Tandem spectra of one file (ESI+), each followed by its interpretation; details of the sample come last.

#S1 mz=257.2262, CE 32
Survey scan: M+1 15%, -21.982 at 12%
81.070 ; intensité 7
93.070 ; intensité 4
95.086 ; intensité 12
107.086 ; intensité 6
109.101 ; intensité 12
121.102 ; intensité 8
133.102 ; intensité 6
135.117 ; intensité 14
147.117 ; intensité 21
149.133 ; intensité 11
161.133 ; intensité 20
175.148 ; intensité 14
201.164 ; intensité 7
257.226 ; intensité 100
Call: Composition C19H29+; not identified further. Likely class: Steroids and steroid derivatives. Observed at 18.5 min.
Assigned peaks: 81.070: C6H9+; 93.070: C7H9+; 95.086: C7H11+; 107.086: C8H11+; 109.101: C8H13+; 121.102: C9H13+; 133.102: C10H13+; 135.117: C10H15+; 147.117: C11H15+; 149.133: C11H17+; 161.133: C12H17+ (loss of C7H12); 175.148: C13H19+ (loss of C6H10); 201.164: C15H21+ (loss of C4H8); 257.226: C19H29+ (precursor)
Possible structures (probability): Androstane-3,17-diol, CC12CCC3C(CCC4CC(O)CCC43C)C1CCC2O as [M+H-2H2O]+, p=10%; CC12CCCC1C1CC=C3CC(O)CCC3(C)C1CC2 as [M+H-H2O]+, p=9%; CC12CCCC=C1CCC1C2CCC2(C)C(O)CCC12 as [M+H-H2O]+, p=9%; other, p=72%

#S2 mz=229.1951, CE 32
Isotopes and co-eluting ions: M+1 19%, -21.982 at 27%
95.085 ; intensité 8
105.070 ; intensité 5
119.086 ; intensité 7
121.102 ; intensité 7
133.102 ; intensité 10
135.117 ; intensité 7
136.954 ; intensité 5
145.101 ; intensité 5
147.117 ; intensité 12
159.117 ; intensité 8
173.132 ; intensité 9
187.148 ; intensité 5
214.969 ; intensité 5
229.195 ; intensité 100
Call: Composition C17H25+; not identified further. Observed at 18.5 min.
Assigned peaks: 95.085: C7H11+; 105.070: C8H9+; 119.086: C9H11+; 121.102: C9H13+; 133.102: C10H13+ (loss of C7H12); 135.117: C10H15+ (loss of C7H10); 145.101: C11H13+ (loss of C6H12); 147.117: C11H15+ (loss of C6H10); 159.117: C12H15+ (loss of C5H10); 173.132: C13H17+ (loss of C4H8); 187.148: C14H19+ (loss of C3H6); 229.195: C17H25+ (precursor)

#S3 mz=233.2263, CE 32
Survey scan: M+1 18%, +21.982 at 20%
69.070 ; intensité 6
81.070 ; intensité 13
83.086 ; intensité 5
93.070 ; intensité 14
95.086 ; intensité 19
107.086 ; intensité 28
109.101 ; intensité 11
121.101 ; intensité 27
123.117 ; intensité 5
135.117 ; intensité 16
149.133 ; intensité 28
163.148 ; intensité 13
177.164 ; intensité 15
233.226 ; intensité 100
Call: Composition C17H29+; not identified further. Observed at 18.5 min.
Assigned peaks: 69.070: C5H9+; 81.070: C6H9+; 83.086: C6H11+; 93.070: C7H9+; 95.086: C7H11+; 107.086: C8H11+; 109.101: C8H13+; 121.101: C9H13+; 123.117: C9H15+; 135.117: C10H15+ (loss of C7H14); 149.133: C11H17+ (loss of C6H12); 163.148: C12H19+ (loss of C5H10); 177.164: C13H21+ (loss of C4H8); 233.226: C17H29+ (precursor)

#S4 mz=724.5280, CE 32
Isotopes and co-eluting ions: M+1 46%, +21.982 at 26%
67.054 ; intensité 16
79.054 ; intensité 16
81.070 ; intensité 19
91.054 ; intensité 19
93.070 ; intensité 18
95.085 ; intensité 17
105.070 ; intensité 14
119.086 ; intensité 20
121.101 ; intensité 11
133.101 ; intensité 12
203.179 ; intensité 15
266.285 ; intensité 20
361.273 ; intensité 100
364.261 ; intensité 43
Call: Composition C41H75NO7P+; not identified further. Likely class: Glycerophospholipids. Observed at 18.5 min.
Assigned peaks: 67.054: C5H7+; 79.054: C6H7+; 81.070: C6H9+; 91.054: C7H7+; 93.070: C7H9+; 95.085: C7H11+; 105.070: C8H9+; 119.086: C9H11+; 121.101: C9H13+; 133.101: C10H13+; 203.179: C15H23+; 266.285: C18H36N+; 361.273: C23H37O3+; 364.261: C18H39NO4P+

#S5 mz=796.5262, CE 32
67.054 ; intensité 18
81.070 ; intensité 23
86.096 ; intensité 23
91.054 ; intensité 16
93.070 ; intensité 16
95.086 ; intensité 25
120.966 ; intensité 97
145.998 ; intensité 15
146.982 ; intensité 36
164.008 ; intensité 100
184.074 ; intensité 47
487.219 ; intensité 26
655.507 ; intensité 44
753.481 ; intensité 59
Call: Composition C45H76NNaO7P+; not identified further. Another ion of the same compound would help confirm this. Observed at 18.5 min.
Assigned peaks: 67.054: C5H7+; 81.070: C6H9+; 86.096: C5H12N+; 91.054: C7H7+; 93.070: C7H9+; 95.086: C7H11+; 145.998: C2H6NNaO3P+; 146.982: C2H5NaO4P+; 164.008: C2H8NNaO4P+; 753.481: C43H71NaO7P+ (loss of C2H5N)

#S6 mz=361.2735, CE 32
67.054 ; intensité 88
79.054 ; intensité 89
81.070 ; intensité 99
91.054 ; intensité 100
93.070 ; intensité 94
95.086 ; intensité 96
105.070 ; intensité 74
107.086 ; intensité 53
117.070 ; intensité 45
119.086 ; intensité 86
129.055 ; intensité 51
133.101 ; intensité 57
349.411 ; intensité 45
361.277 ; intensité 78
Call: C23H36O3, [M+H]+: *OCC1CO1 with * = one 20:4 acyl chain or an isomer (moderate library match). Possibly an in-source product of S4. Observed at 18.5 min.
Assigned peaks: 79.054: C6H7+; 81.070: C6H9+; 91.054: C7H7+; 93.070: C7H9+; 95.086: C7H11+; 105.070: C8H9+; 107.086: C8H11+; 117.070: C9H9+; 119.086: C9H11+; 129.055: C6H9O3+; 133.101: C10H13+; 361.277: C23H37O3+ (precursor)

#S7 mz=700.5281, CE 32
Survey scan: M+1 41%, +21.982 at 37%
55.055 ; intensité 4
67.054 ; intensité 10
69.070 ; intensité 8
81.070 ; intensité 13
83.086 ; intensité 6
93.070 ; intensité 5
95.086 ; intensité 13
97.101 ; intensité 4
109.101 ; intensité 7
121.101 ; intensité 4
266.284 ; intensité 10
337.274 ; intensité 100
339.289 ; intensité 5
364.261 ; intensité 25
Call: [M+H]+ of C39H74NO7P. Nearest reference: PE O-34:3; the fit is partial. Sum composition; the individual chains are not resolved. Observed at 18.5 min.
Assigned peaks: 93.070: C7H9+; 95.086: C7H11+; 97.101: C7H13+; 109.101: C8H13+; 121.101: C9H13+; 266.284: C18H36N+; 337.274: C21H37O3+; 364.261: C18H39NO4P+

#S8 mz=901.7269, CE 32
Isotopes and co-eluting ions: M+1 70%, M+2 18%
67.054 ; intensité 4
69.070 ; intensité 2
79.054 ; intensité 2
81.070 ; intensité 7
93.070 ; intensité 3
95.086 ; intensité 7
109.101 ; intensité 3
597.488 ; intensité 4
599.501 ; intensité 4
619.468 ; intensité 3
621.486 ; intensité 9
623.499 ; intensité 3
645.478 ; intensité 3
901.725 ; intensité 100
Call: Tentative composition C57H98NaO6+. Observed at 18.5 min.
Assigned peaks: 67.054: C5H7+; 69.070: C5H9+; 79.054: C6H7+; 81.070: C6H9+; 93.070: C7H9+; 95.086: C7H11+; 109.101: C8H13+; 599.501: C37H68NaO4+; 619.468: C39H64NaO4+; 901.725: C57H98NaO6+ (precursor)

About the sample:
Organism: Homo sapiens
Acquired on: Thermo Q Exactive HF-X Orbitrap
Birth outcome: Not-live birth
Clinical group: low semen quality
Material: seminal plasma
Run details: seminal quality: LSQ; chromatography: Reversed phase; Acquity UPLC HSS T3 C18 (100 x 2.1mm, 1.8um)
Title: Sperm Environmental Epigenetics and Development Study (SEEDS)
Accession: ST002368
